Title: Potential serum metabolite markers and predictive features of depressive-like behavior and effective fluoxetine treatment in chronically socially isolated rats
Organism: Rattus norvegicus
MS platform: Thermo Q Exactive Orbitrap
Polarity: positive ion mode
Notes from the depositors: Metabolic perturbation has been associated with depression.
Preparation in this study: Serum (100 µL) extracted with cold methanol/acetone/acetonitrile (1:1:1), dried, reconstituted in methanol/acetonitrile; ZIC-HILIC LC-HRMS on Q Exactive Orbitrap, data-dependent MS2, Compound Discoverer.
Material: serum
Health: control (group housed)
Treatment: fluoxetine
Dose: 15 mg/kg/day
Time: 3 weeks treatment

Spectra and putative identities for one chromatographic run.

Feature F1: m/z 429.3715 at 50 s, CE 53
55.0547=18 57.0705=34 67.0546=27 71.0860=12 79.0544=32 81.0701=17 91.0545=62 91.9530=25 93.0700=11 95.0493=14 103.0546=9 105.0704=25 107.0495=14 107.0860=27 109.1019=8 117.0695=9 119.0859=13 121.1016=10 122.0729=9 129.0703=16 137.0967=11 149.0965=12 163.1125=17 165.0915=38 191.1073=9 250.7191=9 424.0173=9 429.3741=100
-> Composition C29H49O2+; not identified further.
Annotated peaks: 55.0547 C4H7+; 57.0705 C4H9+; 67.0546 C5H7+; 71.0860 C5H11+; 79.0544 C6H7+; 81.0701 C6H9+; 91.0545 C7H7+; 93.0700 C7H9+; 95.0493 C6H7O+; 103.0546 C8H7+; 105.0704 C8H9+; 107.0495 C7H7O+; 107.0860 C8H11+; 109.1019 C8H13+; 117.0695 C9H9+; 119.0859 C9H11+; 121.1016 C9H13+; 122.0729 C8H10O+•; 129.0703 C10H9+; 137.0967 C9H13O+; 149.0965 C10H13O+; 163.1125 C11H15O+; 165.0915 C10H13O2+; 191.1073 C12H15O2+; 429.3741 C29H49O2+ (precursor)

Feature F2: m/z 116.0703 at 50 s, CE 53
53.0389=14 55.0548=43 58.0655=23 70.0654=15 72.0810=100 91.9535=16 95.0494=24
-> Composition C5H10NO2+; not identified further.
Annotated peaks: 53.0389 C4H5+; 55.0548 C4H7+; 58.0655 C3H8N+; 70.0654 C4H8N+; 72.0810 C4H10N+

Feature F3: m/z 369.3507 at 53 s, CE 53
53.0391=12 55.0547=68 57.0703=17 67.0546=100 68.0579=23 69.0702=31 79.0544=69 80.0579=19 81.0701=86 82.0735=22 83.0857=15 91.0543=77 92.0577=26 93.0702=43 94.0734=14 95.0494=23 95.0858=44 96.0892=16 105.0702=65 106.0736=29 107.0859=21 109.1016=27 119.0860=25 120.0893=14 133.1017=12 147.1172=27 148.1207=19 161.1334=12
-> Composition C27H45+; not identified further.
Annotated peaks: 53.0391 C4H5+; 55.0547 C4H7+; 57.0703 C4H9+; 67.0546 C5H7+; 69.0702 C5H9+; 79.0544 C6H7+; 81.0701 C6H9+; 83.0857 C6H11+; 91.0543 C7H7+; 93.0702 C7H9+; 95.0858 C7H11+; 105.0702 C8H9+; 107.0859 C8H11+; 109.1016 C8H13+; 119.0860 C9H11+; 133.1017 C10H13+; 147.1172 C11H15+; 161.1334 C12H17+

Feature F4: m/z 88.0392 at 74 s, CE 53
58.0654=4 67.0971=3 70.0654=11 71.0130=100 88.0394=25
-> Composition C3H6NO2+; not identified further.
Annotated peaks: 71.0130 C3H3O2+; 88.0394 C3H6NO2+ (precursor)

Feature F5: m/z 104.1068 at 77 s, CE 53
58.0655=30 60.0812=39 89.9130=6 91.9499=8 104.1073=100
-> Composition C5H14NO+; not identified further. Likely class: Organonitrogen compounds.
Annotated peaks: 58.0655 C3H8N+; 60.0812 C3H10N+; 104.1073 C5H14NO+ (precursor)

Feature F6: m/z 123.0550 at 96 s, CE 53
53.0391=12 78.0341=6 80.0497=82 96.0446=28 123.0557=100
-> C6H6N2O, seen as [M+H]+. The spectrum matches Nicotinamide, NC(=O)c1cccnc1 (MSI level 2). Class: Pyridines and derivatives.
Annotated peaks: 53.0391 C4H5+; 78.0341 C5H4N+; 80.0497 C5H6N+; 96.0446 C5H6NO+; 123.0557 C6H7N2O+ (precursor)

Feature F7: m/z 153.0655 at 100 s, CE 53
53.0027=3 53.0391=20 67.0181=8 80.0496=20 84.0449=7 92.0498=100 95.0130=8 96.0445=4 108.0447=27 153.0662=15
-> Level 2: C7H8N2O2 | [M+H]+ | c1(=O)ccn(C)cc1C(=N)O A positional isomer or stereoisomer could give the same spectrum. Class: Organoheterocyclic compounds > Pyridines and derivatives.
Annotated peaks: 53.0027 C3HO+; 53.0391 C4H5+; 67.0181 C4H3O+; 80.0496 C5H6N+; 84.0449 C4H6NO+; 92.0498 C6H6N+; 95.0130 C5H3O2+; 108.0447 C6H6NO+; 153.0662 C7H9N2O2+ (precursor)

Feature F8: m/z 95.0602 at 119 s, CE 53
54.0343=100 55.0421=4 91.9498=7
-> Composition C5H7N2+; not identified further.
Annotated peaks: 54.0343 C3H4N+

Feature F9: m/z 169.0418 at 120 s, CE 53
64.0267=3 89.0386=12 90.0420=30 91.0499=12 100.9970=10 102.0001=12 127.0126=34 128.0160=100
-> Unassigned.

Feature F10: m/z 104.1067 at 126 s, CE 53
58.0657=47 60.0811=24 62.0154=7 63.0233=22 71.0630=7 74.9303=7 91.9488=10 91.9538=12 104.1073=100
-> Composition C5H14NO+; not identified further. Likely class: Organonitrogen compounds.
Annotated peaks: 58.0657 C3H8N+; 60.0811 C3H10N+; 104.1073 C5H14NO+ (precursor)

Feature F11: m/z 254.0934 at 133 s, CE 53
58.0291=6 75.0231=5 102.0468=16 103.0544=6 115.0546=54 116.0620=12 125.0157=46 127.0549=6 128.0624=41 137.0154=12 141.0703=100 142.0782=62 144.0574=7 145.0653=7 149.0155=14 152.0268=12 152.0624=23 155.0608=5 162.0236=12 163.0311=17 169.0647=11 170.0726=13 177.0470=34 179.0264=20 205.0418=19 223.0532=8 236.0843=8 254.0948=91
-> C13H17ClNO2+; most likely C13H16ClNO2 as [M+H]+. No structure assigned.
Candidates for C13H16ClNO2 [M+H]+, with the chance of each: 4-Hydroxyketamine, CNC1(c2ccccc2Cl)CC(O)CCC1=O 0.13; Cyclohexanone, 2-(2-chlorophenyl)-6-hydroxy-2-(methylamino), CNC1(c2ccccc2Cl)CCCC(O)C1=O 0.12; CNC1(c2ccccc2Cl)CCC(O)CC1=O 0.09; something else 0.66
Annotated peaks: 58.0291 C2H4NO+; 102.0468 C8H6+•; 103.0544 C8H7+; 115.0546 C9H7+; 116.0620 C9H8+•; 125.0157 C7H6Cl+; 127.0549 C10H7+; 128.0624 C10H8+•; 137.0154 C8H6Cl+; 141.0703 C11H9+; 142.0782 C11H10+•; 144.0574 C7H11ClN+; 145.0653 C10H9O+; 149.0155 C9H6Cl+; 152.0268 C8H7ClN+; 152.0624 C12H8+•; 162.0236 C10H7Cl+•; 163.0311 C10H8Cl+; 170.0726 C12H10O+•; 177.0470 C11H10Cl+; 179.0264 C10H8ClO+; 205.0418 C12H10ClO+; 223.0532 C12H12ClO2+; 236.0843 C13H15ClNO+; 254.0948 C13H17ClNO2+ (precursor)

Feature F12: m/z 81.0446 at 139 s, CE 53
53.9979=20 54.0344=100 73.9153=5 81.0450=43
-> C4H5N2+; most likely C4H4N2 as [M+H]+. No structure assigned.
Candidates for C4H4N2 [M+H]+, with the chance of each: Pyrimidine, c1cncnc1 0.07; Pyrazine, c1cnccn1 0.07; something else 0.86
Annotated peaks: 54.0344 C3H4N+; 81.0450 C4H5N2+ (precursor)

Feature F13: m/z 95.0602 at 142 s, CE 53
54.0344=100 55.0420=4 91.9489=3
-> Composition C5H7N2+; not identified further.
Annotated peaks: 54.0344 C3H4N+

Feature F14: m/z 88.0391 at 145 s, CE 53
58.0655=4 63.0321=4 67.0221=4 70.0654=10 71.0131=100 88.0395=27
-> Composition C3H6NO2+; not identified further.
Annotated peaks: 71.0131 C3H3O2+; 88.0395 C3H6NO2+ (precursor)

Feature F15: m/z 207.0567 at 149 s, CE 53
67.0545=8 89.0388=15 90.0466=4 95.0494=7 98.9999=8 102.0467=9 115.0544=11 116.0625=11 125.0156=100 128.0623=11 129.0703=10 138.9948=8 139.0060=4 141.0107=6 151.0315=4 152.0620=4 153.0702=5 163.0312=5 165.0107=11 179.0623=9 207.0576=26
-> Composition C12H12ClO+; not identified further.
Candidates for C12H13ClO2 [M+H-H2O]+, with the chance of each: 2-(2-chlorophenyl)-2-hydroxycyclohexan-1-one, O=C1CCCCC1(O)c1ccccc1Cl 0.15; something else 0.85
Annotated peaks: 67.0545 C5H7+; 89.0388 C7H5+; 95.0494 C6H7O+; 98.9999 C5H4Cl+; 115.0544 C9H7+; 116.0625 C9H8+•; 125.0156 C7H6Cl+; 128.0623 C10H8+•; 129.0703 C10H9+; 138.9948 C7H4ClO+; 141.0107 C7H6ClO+; 151.0315 C9H8Cl+; 153.0702 C12H9+; 163.0312 C10H8Cl+; 165.0107 C9H6ClO+; 179.0623 C11H12Cl+; 207.0576 C12H12ClO+ (precursor)

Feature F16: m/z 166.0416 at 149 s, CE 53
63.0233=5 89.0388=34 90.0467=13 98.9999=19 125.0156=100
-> Composition C9H9ClN+; not identified further. Likely class: Benzene and substituted derivatives.
Annotated peaks: 63.0233 C5H3+; 89.0388 C7H5+; 90.0467 C7H6+•; 98.9999 C5H4Cl+; 125.0156 C7H6Cl+

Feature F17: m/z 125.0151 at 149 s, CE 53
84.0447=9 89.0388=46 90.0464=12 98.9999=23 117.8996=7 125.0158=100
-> Ion formula probably C7H6Cl+.
Annotated peaks: 89.0388 C7H5+; 90.0464 C7H6+•; 98.9999 C5H4Cl+; 125.0158 C7H6Cl+ (precursor)

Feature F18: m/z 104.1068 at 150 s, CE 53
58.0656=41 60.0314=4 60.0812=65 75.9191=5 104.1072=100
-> Composition C5H14NO+; not identified further. Likely class: Organonitrogen compounds.
Annotated peaks: 58.0656 C3H8N+; 60.0812 C3H10N+; 104.1072 C5H14NO+ (precursor)

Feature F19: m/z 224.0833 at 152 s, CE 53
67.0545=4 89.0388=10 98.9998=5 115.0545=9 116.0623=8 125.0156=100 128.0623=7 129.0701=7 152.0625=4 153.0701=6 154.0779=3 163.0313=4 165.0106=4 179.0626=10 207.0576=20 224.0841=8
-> Formula C12H14ClNO, ion [M+H]+. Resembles Norketamine (NC1(c2ccccc2Cl)CCCCC1=O) but not peak for peak; possibly an isomer. Class: Benzene and substituted derivatives.
Annotated peaks: 67.0545 C5H7+; 115.0545 C9H7+; 125.0156 C7H6Cl+; 129.0701 C10H9+; 163.0313 C10H8Cl+; 165.0106 C9H6ClO+; 179.0626 C11H12Cl+; 207.0576 C12H12ClO+; 224.0841 C12H15ClNO+ (precursor)

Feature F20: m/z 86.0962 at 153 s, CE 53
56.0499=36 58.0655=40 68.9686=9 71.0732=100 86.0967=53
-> Composition C5H12N+; not identified further. Likely class: Organonitrogen compounds.
Annotated peaks: 56.0499 C3H6N+; 58.0655 C3H8N+; 86.0967 C5H12N+ (precursor)

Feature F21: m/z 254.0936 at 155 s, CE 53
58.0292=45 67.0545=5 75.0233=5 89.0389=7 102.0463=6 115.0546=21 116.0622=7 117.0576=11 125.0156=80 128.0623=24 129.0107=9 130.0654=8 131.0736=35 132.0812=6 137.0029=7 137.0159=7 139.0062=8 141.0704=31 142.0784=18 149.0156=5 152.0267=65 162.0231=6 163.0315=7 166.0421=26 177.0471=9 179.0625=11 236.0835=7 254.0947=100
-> C13H17ClNO2+; most likely C13H16ClNO2 as [M+H]+. No structure assigned.
Candidates for C13H16ClNO2 [M+H]+, with the chance of each: Cyclohexanone, 2-(2-chlorophenyl)-6-hydroxy-2-(methylamino), CNC1(c2ccccc2Cl)CCCC(O)C1=O 0.10; something else 0.90
Annotated peaks: 58.0292 C2H4NO+; 67.0545 C5H7+; 89.0389 C7H5+; 115.0546 C9H7+; 117.0576 C8H7N+•; 125.0156 C7H6Cl+; 128.0623 C10H8+•; 129.0107 C6H6ClO+; 130.0654 C9H8N+; 131.0736 C9H9N+•; 132.0812 C9H10N+; 137.0159 C8H6Cl+; 141.0704 C11H9+; 142.0784 C11H10+•; 149.0156 C9H6Cl+; 152.0267 C8H7ClN+; 163.0315 C10H8Cl+; 166.0421 C9H9ClN+; 177.0471 C11H10Cl+; 179.0625 C11H12Cl+; 236.0835 C13H15ClNO+; 254.0947 C13H17ClNO2+ (precursor)

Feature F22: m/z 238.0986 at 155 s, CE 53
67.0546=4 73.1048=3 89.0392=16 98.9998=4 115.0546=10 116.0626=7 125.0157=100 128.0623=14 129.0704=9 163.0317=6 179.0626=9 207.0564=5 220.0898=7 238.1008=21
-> C13H16ClNO, [M+H]+: Ketamine or an isomer (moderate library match). C1CCC(=O)C(NC)(c2ccccc2Cl)C1. (Benzenoids / Benzene and substituted derivatives).
Annotated peaks: 67.0546 C5H7+; 89.0392 C7H5+; 98.9998 C5H4Cl+; 115.0546 C9H7+; 125.0157 C7H6Cl+; 128.0623 C10H8+•; 129.0704 C10H9+; 163.0317 C10H8Cl+; 238.1008 C13H17ClNO+ (precursor)
